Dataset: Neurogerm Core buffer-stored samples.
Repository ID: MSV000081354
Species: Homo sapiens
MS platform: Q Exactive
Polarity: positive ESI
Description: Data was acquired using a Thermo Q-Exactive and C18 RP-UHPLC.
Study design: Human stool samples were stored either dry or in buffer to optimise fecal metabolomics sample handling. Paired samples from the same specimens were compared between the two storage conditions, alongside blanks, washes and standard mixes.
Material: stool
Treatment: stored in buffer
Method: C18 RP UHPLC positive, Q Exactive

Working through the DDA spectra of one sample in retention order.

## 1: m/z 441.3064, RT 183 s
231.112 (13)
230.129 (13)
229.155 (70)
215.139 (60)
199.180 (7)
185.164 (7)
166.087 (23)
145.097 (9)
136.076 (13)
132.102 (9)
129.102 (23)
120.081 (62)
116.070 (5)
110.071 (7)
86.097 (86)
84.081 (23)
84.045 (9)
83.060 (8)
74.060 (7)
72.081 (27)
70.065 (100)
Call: Ion C22H41N4O5+, likely [M+H]+ of C22H40N4O5; structure open. Confidence 0.97.
Assigned peaks: 70.065 C4H8N+; 72.081 C4H10N+; 74.060 C3H8NO+; 83.060 C4H7N2+; 84.045 C4H6NO+; 84.081 C5H10N+; 86.097 C5H12N+; 110.071 C5H8N3+; 116.070 C5H10NO2+; 120.081 C8H10N+; 129.102 C6H13N2O+; 132.102 C6H14NO2+; 136.076 C8H10NO+; 145.097 C6H13N2O2+; 166.087 C9H12NO2+; 185.164 C10H21N2O+; 199.180 C11H23N2O+; 215.139 C10H19N2O3+; 229.155 C11H21N2O3+; 230.129 C13H16N3O+; 231.112 C13H15N2O2+

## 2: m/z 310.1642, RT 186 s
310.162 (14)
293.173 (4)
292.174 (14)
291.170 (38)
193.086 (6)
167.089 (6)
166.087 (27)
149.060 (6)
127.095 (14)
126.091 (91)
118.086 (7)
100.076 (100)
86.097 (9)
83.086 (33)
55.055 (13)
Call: Composition C16H24NO5+; not identified further. Confidence 0.94.
Assigned peaks: 55.055 C4H7+; 83.086 C6H11+; 86.097 C5H12N+; 100.076 C5H10NO+; 118.086 C5H12NO2+ (C11H12O3 lost); 126.091 C7H12NO+ (C9H12O4 lost); 149.060 C9H9O2+ (C7H15NO3 lost); 166.087 C9H12NO2+ (C7H12O3 lost); 193.086 C11H13O3+ (C5H11NO2 lost); 310.162 C16H24NO5+ precursor

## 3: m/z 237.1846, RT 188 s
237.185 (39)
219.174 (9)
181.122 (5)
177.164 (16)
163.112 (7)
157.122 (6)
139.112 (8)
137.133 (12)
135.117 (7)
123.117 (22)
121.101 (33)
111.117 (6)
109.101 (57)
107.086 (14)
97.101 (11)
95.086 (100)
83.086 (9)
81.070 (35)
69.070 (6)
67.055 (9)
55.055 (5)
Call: Ion C15H25O2+, likely [M+H]+ of C15H24O2; structure open. Confidence 0.87.
Assigned peaks: 55.055 C4H7+ (C11H18O2 lost); 67.055 C5H7+ (C10H18O2 lost); 69.070 C5H9+ (C10H16O2 lost); 81.070 C6H9+ (C9H16O2 lost); 83.086 C6H11+ (C9H14O2 lost); 95.086 C7H11+ (C8H14O2 lost); 97.101 C7H13+ (C8H12O2 lost); 107.086 C8H11+ (C7H14O2 lost); 109.101 C8H13+ (C7H12O2 lost); 111.117 C8H15+ (C7H10O2 lost); 121.101 C9H13+ (C6H12O2 lost); 123.117 C9H15+ (C6H10O2 lost); 135.117 C10H15+ (C5H10O2 lost); 137.133 C10H17+ (C5H8O2 lost); 139.112 C9H15O+ (C6H10O lost); 157.122 C9H17O2+ (C6H8 lost); 163.112 C11H15O+ (C4H10O lost); 177.164 C13H21+ (C2H4O2 lost); 181.122 C11H17O2+ (C4H8 lost); 219.174 C15H23O+ (H2O lost); 237.185 C15H25O2+ precursor

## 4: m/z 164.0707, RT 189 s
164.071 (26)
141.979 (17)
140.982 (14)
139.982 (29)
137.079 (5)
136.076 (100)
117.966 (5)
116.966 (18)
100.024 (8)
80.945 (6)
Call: Composition C9H10NO2+; not identified further. This ion alone may not settle the call. Confidence 0.96.
Assigned peaks: 136.076 C8H10NO+ (CO lost); 164.071 C9H10NO2+ precursor

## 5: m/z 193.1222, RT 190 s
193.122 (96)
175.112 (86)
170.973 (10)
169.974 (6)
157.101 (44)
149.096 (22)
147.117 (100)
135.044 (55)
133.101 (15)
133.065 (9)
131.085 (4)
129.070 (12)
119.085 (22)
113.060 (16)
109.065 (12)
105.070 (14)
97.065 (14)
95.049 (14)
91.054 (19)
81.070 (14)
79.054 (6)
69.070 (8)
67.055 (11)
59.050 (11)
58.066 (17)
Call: Composition C12H17O2+; not identified further. Confidence 1.00.
Assigned peaks: 59.050 C3H7O+ (C9H10O lost); 67.055 C5H7+ (C7H10O2 lost); 69.070 C5H9+ (C7H8O2 lost); 79.054 C6H7+ (C6H10O2 lost); 81.070 C6H9+ (C6H8O2 lost); 91.054 C7H7+ (C5H10O2 lost); 95.049 C6H7O+ (C6H10O lost); 97.065 C6H9O+ (C6H8O lost); 105.070 C8H9+ (C4H8O2 lost); 109.065 C7H9O+ (C5H8O lost); 113.060 C6H9O2+ (C6H8 lost); 119.085 C9H11+ (C3H6O2 lost); 129.070 C10H9+ (C2H8O2 lost); 131.085 C10H11+ (C2H6O2 lost); 133.065 C9H9O+ (C3H8O lost); 133.101 C10H13+ (C2H4O2 lost); 135.044 C8H7O2+ (C4H10 lost); 147.117 C11H15+ (CH2O2 lost); 149.096 C10H13O+ (C2H4O lost); 157.101 C12H13+ (2 H2O lost); 175.112 C12H15O+ (H2O lost); 193.122 C12H17O2+ precursor

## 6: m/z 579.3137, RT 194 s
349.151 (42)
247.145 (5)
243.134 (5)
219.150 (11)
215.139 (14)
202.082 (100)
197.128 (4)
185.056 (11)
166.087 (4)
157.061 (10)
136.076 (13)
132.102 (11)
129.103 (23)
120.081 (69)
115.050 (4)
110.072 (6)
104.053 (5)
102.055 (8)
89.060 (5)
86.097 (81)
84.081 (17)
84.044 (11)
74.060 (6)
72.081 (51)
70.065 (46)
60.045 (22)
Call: Ion C27H43N6O8+, likely [M+H]+ of C27H42N6O8; structure open. Confidence 1.00.
Assigned peaks: 60.045 C2H6NO+; 70.065 C4H8N+; 72.081 C4H10N+; 74.060 C3H8NO+; 84.044 C4H6NO+; 84.081 C5H10N+; 86.097 C5H12N+; 102.055 C4H8NO2+; 110.072 C5H8N3+; 115.050 C4H7N2O2+; 120.081 C8H10N+; 129.103 C6H13N2O+; 132.102 C6H14NO2+; 136.076 C8H10NO+; 157.061 C6H9N2O3+; 166.087 C9H12NO2+; 197.128 C10H17N2O2+; 202.082 C7H12N3O4+; 215.139 C10H19N2O3+; 219.150 C13H19N2O+; 243.134 C11H19N2O4+; 247.145 C14H19N2O2+; 349.151 C16H21N4O5+

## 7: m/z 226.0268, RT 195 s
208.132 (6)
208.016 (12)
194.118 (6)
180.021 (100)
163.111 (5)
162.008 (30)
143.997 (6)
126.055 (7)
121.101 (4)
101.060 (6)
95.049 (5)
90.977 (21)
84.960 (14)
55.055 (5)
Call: Ion C10H9ClNO3+, likely [M+H]+ of C10H8ClNO3; structure open. Likely class: Indoles and derivatives. Confidence 0.92.
Assigned peaks: 55.055 C4H7+ (C6H2ClNO3 lost); 95.049 C6H7O+ (C4H2ClNO2 lost); 126.055 C6H8NO2+ (C4HClO lost); 180.021 C9H7ClNO+ (CH2O2 lost); 208.016 C10H7ClNO2+ (H2O lost)

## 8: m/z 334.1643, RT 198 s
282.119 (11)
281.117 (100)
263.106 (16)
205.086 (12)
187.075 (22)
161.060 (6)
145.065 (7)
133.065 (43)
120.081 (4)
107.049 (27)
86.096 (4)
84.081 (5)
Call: Ion C18H24NO5+, likely [M+NH4]+ of C18H20O5; structure open. Confidence 0.97.
Assigned peaks: 107.049 C7H7O+; 133.065 C9H9O+; 145.065 C10H9O+ (C8H15NO4 lost); 161.060 C10H9O2+ (C8H15NO3 lost); 187.075 C12H11O2+ (C6H13NO3 lost); 205.086 C12H13O3+ (C6H11NO2 lost); 263.106 C18H15O2+ (H9NO3 lost); 281.117 C18H17O3+ (2 H2O + NH3 lost)

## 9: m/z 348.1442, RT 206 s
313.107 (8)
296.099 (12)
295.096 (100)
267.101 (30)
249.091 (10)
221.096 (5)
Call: Composition C18H22NO6+; not identified further. Confidence 0.99.
Assigned peaks: 221.096 C16H13O+ (C2H9NO5 lost); 249.091 C17H13O2+ (CH9NO4 lost); 267.101 C17H15O3+ (CH7NO3 lost); 295.096 C18H15O4+ (2 H2O + NH3 lost); 313.107 C18H17O5+ (H2O + NH3 lost)

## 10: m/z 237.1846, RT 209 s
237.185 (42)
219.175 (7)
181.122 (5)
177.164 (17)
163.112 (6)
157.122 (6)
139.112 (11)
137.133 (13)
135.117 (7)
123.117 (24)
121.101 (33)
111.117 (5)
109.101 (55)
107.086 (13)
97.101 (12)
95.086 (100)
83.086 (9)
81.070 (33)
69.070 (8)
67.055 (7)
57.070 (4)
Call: Composition C15H25O2+; not identified further. Confidence 1.00.
Assigned peaks: 57.070 C4H9+ (C11H16O2 lost); 67.055 C5H7+ (C10H18O2 lost); 69.070 C5H9+ (C10H16O2 lost); 81.070 C6H9+ (C9H16O2 lost); 83.086 C6H11+ (C9H14O2 lost); 95.086 C7H11+ (C8H14O2 lost); 97.101 C7H13+ (C8H12O2 lost); 107.086 C8H11+ (C7H14O2 lost); 109.101 C8H13+ (C7H12O2 lost); 111.117 C8H15+ (C7H10O2 lost); 121.101 C9H13+ (C6H12O2 lost); 123.117 C9H15+ (C6H10O2 lost); 135.117 C10H15+ (C5H10O2 lost); 137.133 C10H17+ (C5H8O2 lost); 139.112 C9H15O+ (C6H10O lost); 157.122 C9H17O2+ (C6H8 lost); 163.112 C11H15O+ (C4H10O lost); 177.164 C13H21+ (C2H4O2 lost); 181.122 C11H17O2+ (C4H8 lost); 219.175 C15H23O+ (H2O lost); 237.185 C15H25O2+ precursor

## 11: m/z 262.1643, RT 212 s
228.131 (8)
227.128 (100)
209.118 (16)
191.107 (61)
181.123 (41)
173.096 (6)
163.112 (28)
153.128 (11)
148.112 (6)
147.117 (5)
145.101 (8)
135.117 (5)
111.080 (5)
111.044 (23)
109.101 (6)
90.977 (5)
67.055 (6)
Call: Ion C12H24NO5+, likely [M+NH4]+ of C12H20O5; structure open. Confidence 0.99.
Assigned peaks: 67.055 C5H7+ (C7H17NO5 lost); 109.101 C8H13+ (C4H11NO5 lost); 111.044 C6H7O2+ (C6H17NO3 lost); 111.080 C7H11O+ (C5H13NO4 lost); 135.117 C10H15+ (C2H9NO5 lost); 145.101 C11H13+ (CH11NO5 lost); 147.117 C11H15+ (CH9NO5 lost); 153.128 C10H17O+ (C2H7NO4 lost); 163.112 C11H15O+ (CH9NO4 lost); 173.096 C12H13O+ (H11NO4 lost); 181.123 C11H17O2+ (CH7NO3 lost); 191.107 C12H15O2+ (H9NO3 lost); 209.118 C12H17O3+ (2 H2O + NH3 lost); 227.128 C12H19O4+ (H2O + NH3 lost)
Structure candidates for C12H20O5 [M+NH4]+, most likely first: 30% 4-Oxododecanedioic acid, O=C(O)CCCCCCCC(=O)CCC(=O)O; 4% 6-Oxododecanedioic acid, O=C(O)CCCCCC(=O)CCCCC(=O)O; 66% other

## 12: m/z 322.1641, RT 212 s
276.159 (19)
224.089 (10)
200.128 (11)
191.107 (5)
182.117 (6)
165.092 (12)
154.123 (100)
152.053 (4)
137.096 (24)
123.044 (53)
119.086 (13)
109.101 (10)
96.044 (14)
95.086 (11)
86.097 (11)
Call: Level 4: C17H23NO5 | [M+H]+.
Assigned peaks: 86.097 C5H12N+; 95.086 C7H11+; 96.044 C5H6NO+; 109.101 C8H13+; 119.086 C9H11+; 123.044 C7H7O2+ (C10H17NO3 lost); 137.096 C9H13O+ (C8H11NO4 lost); 154.123 C9H16NO+ (C8H8O4 lost); 165.092 C10H13O2+ (C7H11NO3 lost); 182.117 C10H16NO2+ (C7H8O3 lost); 191.107 C12H15O2+ (C5H9NO3 lost); 200.128 C10H18NO3+ (C7H6O2 lost); 276.159 C16H22NO3+ (CH2O2 lost)
